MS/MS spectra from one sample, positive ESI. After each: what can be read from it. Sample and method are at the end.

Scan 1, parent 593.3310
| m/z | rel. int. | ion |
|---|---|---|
| 71.0497 | 200 | C4H7O+ |
| 81.0705 | 88 | C6H9+ |
| 85.0290 | 338 | C4H5O2+ |
| 93.0703 | 89 | C7H9+ |
| 95.0859 | 99 | C7H11+ |
| 99.0443 | 67 | C5H7O2+ |
| 105.0705 | 67 | C8H9+ |
| 107.0858 | 80 | C8H11+ |
| 109.1014 | 70 | C8H13+ |
| 111.0442 | 96 | C6H7O2+ |
| 119.0856 | 180 | C9H11+ |
| 121.1012 | 146 | C9H13+ |
| 129.0546 | 153 | C6H9O3+ |
| 133.1009 | 80 | C10H13+ |
| 145.1014 | 68 | C11H13+ |
| 147.1168 | 143 | C11H15+ |
| 159.1167 | 93 | C12H15+ |
| 171.1163 | 69 | C13H15+ |
| 253.1944 | 298 | C19H25+ |
| 271.2052 | 999 | C19H27O+ |
| 289.2162 | 212 | C19H29O2+ |
| 451.2664 | 127 |  |
Annotation: Ion formula C32H49O10+; adduct and structure open. (p = 0.96). Elutes at 347 s.

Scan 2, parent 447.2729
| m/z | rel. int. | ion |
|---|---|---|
| 69.0341 | 327 | C4H5O+ |
| 81.0702 | 671 | C6H9+ |
| 83.0495 | 301 | C5H7O+ |
| 93.0701 | 556 | C7H9+ |
| 95.0858 | 587 | C7H11+ |
| 105.0701 | 438 | C8H9+ |
| 107.0857 | 624 | C8H11+ |
| 109.1014 | 430 | C8H13+ |
| 119.0855 | 847 | C9H11+ |
| 121.1012 | 999 | C9H13+ |
| 133.1009 | 435 | C10H13+ |
| 135.1167 | 388 | C10H15+ |
| 145.1010 | 472 | C11H13+ |
| 147.1165 | 513 | C11H15+ |
| 149.1324 | 290 | C11H17+ |
| 159.1165 | 711 | C12H15+ |
| 161.1320 | 411 | C12H17+ |
| 171.1164 | 285 | C13H15+ |
| 173.1321 | 372 | C13H17+ |
| 185.1321 | 297 | C14H17+ |
| 187.1480 | 448 | C14H19+ |
| 189.1633 | 492 | C14H21+ |
Annotation: Ion formula C26H39O6+; adduct and structure open. Class: Prenol lipids. (p = 0.97). Elutes at 369 s.

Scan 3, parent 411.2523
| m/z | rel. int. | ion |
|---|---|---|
| 95.0499 | 135 | C6H7O+ |
| 99.0447 | 123 | C5H7O2+ |
| 107.0862 | 114 | C8H11+ |
| 111.0444 | 102 | C6H7O2+ |
| 119.0854 | 280 | C9H11+ |
| 121.1017 | 140 | C9H13+ |
| 133.1017 | 130 | C10H13+ |
| 145.1016 | 136 | C11H13+ |
| 147.1170 | 120 | C11H15+ |
| 159.1170 | 174 | C12H15+ |
| 161.0966 | 106 | C11H13O+ |
| 171.1172 | 125 | C13H15+ |
| 173.0963 | 106 | C12H13O+ |
| 173.1326 | 112 | C13H17+ |
| 185.1332 | 101 | C14H17+ |
| 213.1281 | 122 | C15H17O+ loss of C11H18O3 |
| 253.1953 | 102 | C19H25+ loss of C7H10O4 |
| 281.1911 | 119 |  |
| 365.2482 | 127 | C25H33O2+ loss of CH2O2 |
| 375.2308 | 121 | C26H31O2+ loss of 2 H2O |
| 393.2408 | 248 | C26H33O3+ loss of H2O |
| 411.2522 | 999 | C26H35O4+ (precursor) |
Annotation: Ion formula C26H35O4+; adduct and structure open. (p = 0.99). Elutes at 370 s.

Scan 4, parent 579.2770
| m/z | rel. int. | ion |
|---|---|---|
| 70.9366 | 11 |  |
| 71.9998 | 12 |  |
| 201.0370 | 50 | C6H10NaO6+ |
| 203.0523 | 230 | C6H12NaO6+ |
| 257.7788 | 14 |  |
| 259.1656 | 38 |  |
| 277.1748 | 14 |  |
| 279.3070 | 15 |  |
| 320.9061 | 13 |  |
| 325.0881 | 26 |  |
| 341.0835 | 69 | C13H18NaO9+ |
| 343.0993 | 999 | C13H20NaO9+ |
| 439.2301 | 103 | C21H36NaO8+ loss of C7H8O3 |
| 519.4672 | 15 |  |
| 579.2767 | 514 | C28H44NaO11+ (precursor) |
Annotation: C28H44NaO11+; most likely C28H44O11 as [M+Na]+. No structure assigned. (p = 0.93). Elutes at 378 s.

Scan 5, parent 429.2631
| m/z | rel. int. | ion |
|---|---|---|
| 81.0704 | 849 | C6H9+ |
| 93.0702 | 540 | C7H9+ |
| 95.0495 | 410 | C6H7O+ |
| 95.0859 | 603 | C7H11+ |
| 105.0701 | 519 | C8H9+ |
| 107.0857 | 690 | C8H11+ |
| 119.0855 | 943 | C9H11+ |
| 121.1012 | 582 | C9H13+ |
| 133.1010 | 437 | C10H13+ |
| 145.1011 | 663 | C11H13+ |
| 147.1166 | 436 | C11H15+ |
| 157.1009 | 373 | C12H13+ |
| 159.1167 | 922 | C12H15+ |
| 161.1322 | 937 | C12H17+ |
| 173.1322 | 509 | C13H17+ |
| 187.1478 | 487 | C14H19+ |
| 227.1786 | 435 | C17H23+ |
| 253.1945 | 359 | C19H25+ loss of C7H12O5 |
| 255.2104 | 577 | C19H27+ loss of C7H10O5 |
| 283.2052 | 999 | C20H27O+ loss of C6H10O4 |
| 411.2513 | 409 | C26H35O4+ loss of H2O |
| 429.2623 | 864 | C26H37O5+ (precursor) |
Annotation: Ion formula C26H37O5+; adduct and structure open. (p = 0.99). Elutes at 383 s.

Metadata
Organism: Capsicum annuum
Acquired on: Orbitrap Fusion
Setting: botanical garden, adult live plants
Material: stem
Data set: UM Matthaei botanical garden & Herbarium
